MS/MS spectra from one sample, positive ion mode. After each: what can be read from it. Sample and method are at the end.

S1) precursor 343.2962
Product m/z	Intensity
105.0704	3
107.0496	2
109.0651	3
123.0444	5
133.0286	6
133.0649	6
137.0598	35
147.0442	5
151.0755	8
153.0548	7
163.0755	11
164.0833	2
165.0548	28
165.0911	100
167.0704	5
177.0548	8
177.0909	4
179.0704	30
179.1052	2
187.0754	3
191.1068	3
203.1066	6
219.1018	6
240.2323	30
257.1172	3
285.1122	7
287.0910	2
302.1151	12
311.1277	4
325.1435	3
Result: Ion formula C19H39N2O3+; adduct and structure open. Class: Carboxylic acids and derivatives. Another ion of the same compound would help confirm this. Eluted at 1268 s.
Annotated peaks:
240.2323: C15H30NO+ (loss of C4H9NO2)
177.0909: C11H13O2+ (loss of C8H26N2O)
167.0704: C9H11O3+ (loss of C10H28N2)
165.0911: C10H13O2+ (loss of C9H26N2O)
163.0755: C10H11O2+ (loss of C9H28N2O)
153.0548: C8H9O3+ (loss of C11H30N2)
151.0755: C9H11O2+ (loss of C10H28N2O)
137.0598: C8H9O2+
133.0649: C9H9O+
123.0444: C7H7O2+

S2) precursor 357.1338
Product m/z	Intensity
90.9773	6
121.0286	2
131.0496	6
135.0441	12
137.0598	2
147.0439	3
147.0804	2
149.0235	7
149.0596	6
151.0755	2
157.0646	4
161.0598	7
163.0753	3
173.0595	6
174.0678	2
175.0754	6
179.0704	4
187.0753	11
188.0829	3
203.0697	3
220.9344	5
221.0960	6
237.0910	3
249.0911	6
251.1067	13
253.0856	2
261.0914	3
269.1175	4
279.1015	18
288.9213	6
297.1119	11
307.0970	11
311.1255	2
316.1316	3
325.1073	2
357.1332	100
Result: Ion formula C20H21O6+; adduct and structure open. Eluted at 1315 s.
Annotated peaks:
357.1332: precursor
325.1073: C19H17O5+ (loss of CH4O)
316.1316: C18H20O5+•
307.0970: C19H15O4+ (loss of CH6O2)
297.1119: C18H17O4+ (loss of C2H4O2)
279.1015: C18H15O3+ (loss of C2H6O3)
269.1175: C17H17O3+ (loss of C3H4O3)
261.0914: C18H13O2+ (loss of C2H8O4)
253.0856: C16H13O3+ (loss of C4H8O3)
251.1067: C17H15O2+ (loss of C3H6O4)
249.0911: C17H13O2+ (loss of C3H8O4)
237.0910: C16H13O2+ (loss of C4H8O4)
221.0960: C16H13O+ (loss of C4H8O5)
203.0697: C12H11O3+ (loss of C8H10O3)
188.0829: C12H12O2+•
187.0753: C12H11O2+ (loss of C8H10O4)
179.0704: C10H11O3+ (loss of C10H10O3)
175.0754: C11H11O2+ (loss of C9H10O4)
174.0678: C11H10O2+•
173.0595: C11H9O2+ (loss of C9H12O4)
163.0753: C10H11O2+ (loss of C10H10O4)
161.0598: C10H9O2+ (loss of C10H12O4)
157.0646: C11H9O+
151.0755: C9H11O2+
149.0596: C9H9O2+
149.0235: C8H5O3+
147.0804: C10H11O+
147.0439: C9H7O2+
137.0598: C8H9O2+
135.0441: C8H7O2+
131.0496: C9H7O+
121.0286: C7H5O2+

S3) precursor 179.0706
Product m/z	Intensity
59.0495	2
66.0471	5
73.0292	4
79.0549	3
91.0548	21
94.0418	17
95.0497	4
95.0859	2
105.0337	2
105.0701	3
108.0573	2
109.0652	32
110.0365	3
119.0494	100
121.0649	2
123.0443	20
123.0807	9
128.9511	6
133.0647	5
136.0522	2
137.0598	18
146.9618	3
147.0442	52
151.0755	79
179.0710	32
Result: Ion formula C10H11O3+; adduct and structure open. May be an in-source fragment of S1. Eluted at 1267 s.
Annotated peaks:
179.0710: precursor
151.0755: C9H11O2+ (loss of CO)
147.0442: C9H7O2+ (loss of CH4O)
137.0598: C8H9O2+ (loss of C2H2O)
133.0647: C9H9O+ (loss of CH2O2)
123.0807: C8H11O+ (loss of C2O2)
123.0443: C7H7O2+ (loss of C3H4O)
119.0494: C8H7O+ (loss of C2H4O2)
109.0652: C7H9O+ (loss of C3H2O2)
94.0418: C6H6O+•
91.0548: C7H7+ (loss of C3H4O3)

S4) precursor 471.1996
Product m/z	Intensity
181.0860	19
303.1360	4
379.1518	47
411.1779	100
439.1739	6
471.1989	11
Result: C24H32NaO8+; most likely C24H32O8 as [M+Na]+. No structure assigned. Eluted at 1275 s.
Annotated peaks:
471.1989: precursor
439.1739: C23H28NaO7+ (loss of CH4O)
411.1779: C22H28NaO6+ (loss of C2H4O2)
379.1518: C21H24NaO5+ (loss of C3H8O3)
303.1360: C19H20NaO2+ (loss of C5H12O6)
181.0860: C10H13O3+

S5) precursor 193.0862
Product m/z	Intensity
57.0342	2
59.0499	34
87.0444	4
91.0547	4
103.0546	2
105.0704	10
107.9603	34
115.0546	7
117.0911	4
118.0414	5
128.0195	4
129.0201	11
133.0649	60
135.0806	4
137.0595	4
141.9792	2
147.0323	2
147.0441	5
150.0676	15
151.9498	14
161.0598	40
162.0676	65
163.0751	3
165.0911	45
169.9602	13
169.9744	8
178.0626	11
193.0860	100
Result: Ion formula C11H13O3+; adduct and structure open. May be an in-source fragment. Eluted at 1288 s.
Annotated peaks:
193.0860: precursor
178.0626: C10H10O3+•
165.0911: C10H13O2+ (loss of CO)
163.0751: C10H11O2+ (loss of CH2O)
162.0676: C10H10O2+•
161.0598: C10H9O2+ (loss of CH4O)
150.0676: C9H10O2+•
147.0441: C9H7O2+ (loss of C2H6O)
137.0595: C8H9O2+ (loss of C3H4O)
135.0806: C9H11O+ (loss of C2H2O2)
133.0649: C9H9O+ (loss of C2H4O2)
115.0546: C9H7+ (loss of C2H6O3)
105.0704: C8H9+ (loss of C3H4O3)
91.0547: C7H7+ (loss of C4H6O3)
87.0444: C4H7O2+ (loss of C7H6O)
59.0499: C3H7O+ (loss of C8H6O2)

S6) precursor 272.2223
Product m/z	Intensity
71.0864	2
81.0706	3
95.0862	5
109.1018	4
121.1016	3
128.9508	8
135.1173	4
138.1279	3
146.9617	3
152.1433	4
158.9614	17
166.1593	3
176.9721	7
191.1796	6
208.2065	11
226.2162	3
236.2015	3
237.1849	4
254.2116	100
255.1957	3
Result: C15H30NO3+; most likely C15H29NO3 as [M+H]+. No structure assigned. Eluted at 1306 s.
Annotated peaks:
254.2116: C15H28NO2+ (loss of H2O)
237.1849: C15H25O2+ (loss of H2O + NH3)
208.2065: C14H26N+ (loss of CH2O2 + H2O)
191.1796: C14H23+ (loss of CH7NO3)
109.1018: C8H13+ (loss of C7H17NO3)
95.0862: C7H11+ (loss of C8H19NO3)
Chance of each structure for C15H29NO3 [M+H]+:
15-amino-15-oxopentadecanoic acid, NC(=O)CCCCCCCCCCCCCC(=O)O (in silico): 0.16
something else: 0.84

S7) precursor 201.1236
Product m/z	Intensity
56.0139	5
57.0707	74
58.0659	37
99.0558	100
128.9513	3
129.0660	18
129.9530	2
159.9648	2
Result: Ion formula C9H17N2O3+; adduct and structure open. Eluted at 1270 s.
Annotated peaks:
129.0660: C5H9N2O2+ (loss of C4H8O)
99.0558: C4H7N2O+ (loss of C5H10O2)
58.0659: C3H8N+ (loss of C6H9NO3)
57.0707: C4H9+ (loss of C5H8N2O3)
56.0139: C2H2NO+ (loss of C7H15NO2)

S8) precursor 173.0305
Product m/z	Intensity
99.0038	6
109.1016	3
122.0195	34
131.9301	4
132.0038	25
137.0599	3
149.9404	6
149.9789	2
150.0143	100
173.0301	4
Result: No confident match or formula. Eluted at 1308 s.

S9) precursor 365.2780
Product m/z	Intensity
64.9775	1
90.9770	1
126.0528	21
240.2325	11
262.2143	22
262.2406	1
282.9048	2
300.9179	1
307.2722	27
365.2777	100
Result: Lauramidopropyl betaine, CCCCCCCCCCCC(=O)NCCC[N+](C)(C)CC(=O)[O-] or a close isomer (C19H38N2O3, [M+Na]+). Class: Carboxylic acids and derivatives. Eluted at 1264 s.
Annotated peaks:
365.2777: precursor
307.2722: C17H36N2NaO+ (loss of C2H2O2)
262.2143: C15H29NNaO+ (loss of C4H9NO2)
240.2325: C15H30NO+ (loss of C4H8NNaO2)
126.0528: C4H9NNaO2+
Chance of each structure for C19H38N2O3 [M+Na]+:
Lauramidopropyl betaine, CCCCCCCCCCCC(=O)NCCC[N+](C)(C)CC(=O)[O-]: 0.94
something else: 0.06

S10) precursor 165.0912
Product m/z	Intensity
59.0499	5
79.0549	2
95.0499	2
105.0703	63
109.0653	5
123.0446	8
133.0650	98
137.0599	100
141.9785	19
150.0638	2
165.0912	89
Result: Ion formula C10H13O2+; adduct and structure open. Class: Phenols. May be an in-source fragment. Eluted at 1270 s.
Annotated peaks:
165.0912: precursor
137.0599: C8H9O2+ (loss of C2H4)
133.0650: C9H9O+ (loss of CH4O)
123.0446: C7H7O2+ (loss of C3H6)
109.0653: C7H9O+ (loss of C3H4O)
105.0703: C8H9+ (loss of C2H4O2)
59.0499: C3H7O+ (loss of C7H6O)

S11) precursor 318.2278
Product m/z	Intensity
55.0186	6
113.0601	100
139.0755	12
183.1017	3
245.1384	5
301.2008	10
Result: Ion formula probably C16H32NO5+. Eluted at 1300 s.
Annotated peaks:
301.2008: C16H29O5+ (loss of NH3)
245.1384: C12H21O5+ (loss of C4H11N)
139.0755: C8H11O2+ (loss of C8H21NO3)
113.0601: C6H9O2+
55.0186: C3H3O+

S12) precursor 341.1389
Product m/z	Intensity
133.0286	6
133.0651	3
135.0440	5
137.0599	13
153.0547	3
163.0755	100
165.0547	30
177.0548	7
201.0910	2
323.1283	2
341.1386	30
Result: Ion formula C20H21O5+; adduct and structure open. Eluted at 1273 s.
Annotated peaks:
341.1386: precursor
177.0548: C10H9O3+ (loss of C10H12O2)
165.0547: C9H9O3+ (loss of C11H12O2)
163.0755: C10H11O2+ (loss of C10H10O3)
137.0599: C8H9O2+
135.0440: C8H7O2+
133.0286: C8H5O2+

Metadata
Species: Piper nigrum
MS platform: Q Exactive
Material: leaf
Data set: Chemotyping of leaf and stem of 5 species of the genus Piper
Tags: piper
